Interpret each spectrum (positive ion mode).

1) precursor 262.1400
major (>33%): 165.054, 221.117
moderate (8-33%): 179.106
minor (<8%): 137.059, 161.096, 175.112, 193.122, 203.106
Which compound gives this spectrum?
Unassigned. Retention 10.4 min.

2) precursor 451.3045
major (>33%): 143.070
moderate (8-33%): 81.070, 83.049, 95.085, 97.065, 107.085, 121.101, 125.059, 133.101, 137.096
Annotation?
The ion is C26H43O6+. (p = 0.97). Retention 10.4 min.
Peak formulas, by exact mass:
  m/z 143.070 C7H11O3+
  m/z 137.096 C9H13O+
  m/z 125.059 C7H9O2+
  m/z 107.085 C8H11+
  m/z 97.065 C6H9O+
  m/z 95.085 C7H11+
  m/z 83.049 C5H7O+
  m/z 81.070 C6H9+

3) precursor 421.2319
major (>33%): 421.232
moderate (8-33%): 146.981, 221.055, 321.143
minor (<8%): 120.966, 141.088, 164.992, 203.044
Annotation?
Likely formula C18H39O7P ([M+Na]+, ion C18H39NaO7P+). Likely class: Organic phosphoric acids and derivatives. (p = 1.00). Retention 10.4 min.
Possible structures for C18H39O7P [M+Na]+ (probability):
  Tri(butoxyethyl)phosphate, CCCCOCCOP(=O)(OCCOCCCC)OCCOCCCC, p=0.17
  other, p=0.83
Peak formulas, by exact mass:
  m/z 421.232 C18H39NaO7P+ (precursor)
  m/z 321.143 C12H27NaO6P+
  m/z 221.055 C6H15NaO5P+
  m/z 203.044 C6H13NaO4P+
  m/z 146.981 C2H5NaO4P+
  m/z 141.088 C6H14NaO2+

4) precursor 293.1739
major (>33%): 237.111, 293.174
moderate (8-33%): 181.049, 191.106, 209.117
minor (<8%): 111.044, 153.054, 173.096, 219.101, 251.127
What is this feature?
The ion is C17H25O4+. (p = 0.99). Retention 10.4 min.
Peak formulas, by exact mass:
  m/z 293.174 C17H25O4+ (precursor)
  m/z 251.127 C14H19O4+ loss of C3H6
  m/z 237.111 C13H17O4+ loss of C4H8
  m/z 219.101 C13H15O3+ loss of C4H10O
  m/z 209.117 C12H17O3+ loss of C5H8O
  m/z 191.106 C12H15O2+
  m/z 181.049 C9H9O4+
  m/z 173.096 C12H13O+
  m/z 153.054 C8H9O3+
  m/z 111.044 C6H7O2+

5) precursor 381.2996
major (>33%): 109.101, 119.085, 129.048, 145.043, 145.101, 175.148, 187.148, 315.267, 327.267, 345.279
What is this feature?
The ion is C23H41O4+. (p = 0.92). Retention 10.5 min.
Peak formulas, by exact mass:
  m/z 345.279 C23H37O2+ loss of 2 H2O
  m/z 327.267 C23H35O+ loss of 3 H2O
  m/z 315.267 C22H35O+ loss of CH6O3
  m/z 187.148 C14H19+
  m/z 175.148 C13H19+
  m/z 119.085 C9H11+
  m/z 109.101 C8H13+
